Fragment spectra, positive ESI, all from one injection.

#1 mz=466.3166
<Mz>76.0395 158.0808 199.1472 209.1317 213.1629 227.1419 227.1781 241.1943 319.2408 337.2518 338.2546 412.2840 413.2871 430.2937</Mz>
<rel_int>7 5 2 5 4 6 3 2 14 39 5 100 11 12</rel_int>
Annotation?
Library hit: glycocholic acid; C26H43NO6; [M+H]+; CC(CCC(=O)NCC(=O)O)C1CCC2C3C(O)CC4CC(O)CCC4(C)C3CC(O)C12C. Belongs to Lipids and lipid-like molecules > Steroids and steroid derivatives. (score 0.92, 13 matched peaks). Elutes at 2420 s.
Fragment ions: 430.2937 C26H40NO4+ (2 H2O lost); 412.2840 C26H38NO3+ (3 H2O lost); 337.2518 C24H33O+; 319.2408 C24H31+; 241.1943 C18H25+; 227.1781 C17H23+; 227.1419 C16H19O+; 213.1629 C16H21+; 209.1317 C16H17+; 199.1472 C15H19+; 158.0808 C7H12NO3+; 76.0395 C2H6NO2+

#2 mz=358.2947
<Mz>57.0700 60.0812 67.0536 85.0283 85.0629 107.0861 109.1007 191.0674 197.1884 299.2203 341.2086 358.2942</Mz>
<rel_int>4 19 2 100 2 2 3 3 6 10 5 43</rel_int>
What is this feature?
acylcarnitine; CAR 13:0; C20H39NO4; [M+H]+. Branching and the place of the chain on the backbone are not determined. Elutes at 2475 s.
Fragment ions: 358.2942 C20H40NO4+ (precursor); 299.2203 C17H31O4+ (C3H9N lost); 85.0283 C4H5O2+; 60.0812 C3H10N+

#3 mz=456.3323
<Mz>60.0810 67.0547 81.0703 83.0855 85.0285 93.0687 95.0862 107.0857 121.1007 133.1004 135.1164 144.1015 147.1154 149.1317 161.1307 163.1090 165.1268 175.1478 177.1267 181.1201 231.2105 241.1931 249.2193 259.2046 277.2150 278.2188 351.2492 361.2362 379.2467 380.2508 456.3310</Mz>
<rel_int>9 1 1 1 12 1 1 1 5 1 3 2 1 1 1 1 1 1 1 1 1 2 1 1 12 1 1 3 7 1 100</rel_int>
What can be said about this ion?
CAR 18:2;O2, C25H45NO6, [M+H]+; acylcarnitine by its class-specific fragments. The places of the oxygens and of any double bond are not determined. Elutes at 2415 s.
Fragment ions: 456.3310 C25H46NO6+ (precursor); 379.2467 C22H35O5+ (C3H11NO lost); 361.2362 C22H33O4+ (C3H13NO2 lost); 277.2150 C18H29O2+; 231.2105 C17H27+; 177.1267 C12H17O+; 175.1478 C13H19+; 165.1268 C11H17O+; 149.1317 C11H17+; 144.1015 C7H14NO2+; 135.1164 C10H15+; 133.1004 C10H13+; 121.1007 C9H13+; 107.0857 C8H11+; 95.0862 C7H11+; 85.0285 C4H5O2+; 83.0855 C6H11+; 81.0703 C6H9+; 67.0547 C5H7+; 60.0810 C3H10N+

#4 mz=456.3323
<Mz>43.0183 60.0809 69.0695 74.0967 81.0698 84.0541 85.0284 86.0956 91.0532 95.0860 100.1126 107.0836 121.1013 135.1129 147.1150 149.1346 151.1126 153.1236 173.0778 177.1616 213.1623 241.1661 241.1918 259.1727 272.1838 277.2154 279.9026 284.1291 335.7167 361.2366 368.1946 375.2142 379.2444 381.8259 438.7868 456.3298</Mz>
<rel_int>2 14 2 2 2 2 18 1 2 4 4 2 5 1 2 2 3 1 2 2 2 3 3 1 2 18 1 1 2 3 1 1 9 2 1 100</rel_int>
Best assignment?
acylcarnitine; CAR 18:2;O2; C25H45NO6; [M+H]+. Elutes at 2449 s.
Fragment ions: 456.3298 C25H46NO6+ (precursor); 361.2366 C22H33O4+ (C3H13NO2 lost); 277.2154 C18H29O2+; 272.1838 C14H26NO4+; 213.1623 C16H21+; 121.1013 C9H13+; 100.1126 C6H14N+; 95.0860 C7H11+; 91.0532 C7H7+; 86.0956 C5H12N+; 85.0284 C4H5O2+; 81.0698 C6H9+; 74.0967 C4H12N+; 69.0695 C5H9+; 60.0809 C3H10N+; 43.0183 C2H3O+

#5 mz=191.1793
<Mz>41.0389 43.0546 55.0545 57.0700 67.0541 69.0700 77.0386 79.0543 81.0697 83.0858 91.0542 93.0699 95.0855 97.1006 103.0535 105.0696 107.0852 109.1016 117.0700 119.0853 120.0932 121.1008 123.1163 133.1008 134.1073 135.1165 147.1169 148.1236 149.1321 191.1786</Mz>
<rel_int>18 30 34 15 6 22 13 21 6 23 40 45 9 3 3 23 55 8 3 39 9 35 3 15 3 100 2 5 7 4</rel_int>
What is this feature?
Composition C14H23+; not identified further. Elutes at 2462 s.
Fragment ions: 191.1786 C14H23+ (precursor); 149.1321 C11H17+ (C3H6 lost); 135.1165 C10H15+ (C4H8 lost); 133.1008 C10H13+ (C4H10 lost); 121.1008 C9H13+ (C5H10 lost); 119.0853 C9H11+ (C5H12 lost); 109.1016 C8H13+ (C6H10 lost); 107.0852 C8H11+ (C6H12 lost); 105.0696 C8H9+ (C6H14 lost); 95.0855 C7H11+ (C7H12 lost); 93.0699 C7H9+ (C7H14 lost); 91.0542 C7H7+; 83.0858 C6H11+; 81.0697 C6H9+; 79.0543 C6H7+; 77.0386 C6H5+; 69.0700 C5H9+; 67.0541 C5H7+; 57.0700 C4H9+; 55.0545 C4H7+; 43.0546 C3H7+; 41.0389 C3H5+

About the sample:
Organism or sample type: Homo sapiens
Acquired on: 6545 Q-TOF LC/MS
Study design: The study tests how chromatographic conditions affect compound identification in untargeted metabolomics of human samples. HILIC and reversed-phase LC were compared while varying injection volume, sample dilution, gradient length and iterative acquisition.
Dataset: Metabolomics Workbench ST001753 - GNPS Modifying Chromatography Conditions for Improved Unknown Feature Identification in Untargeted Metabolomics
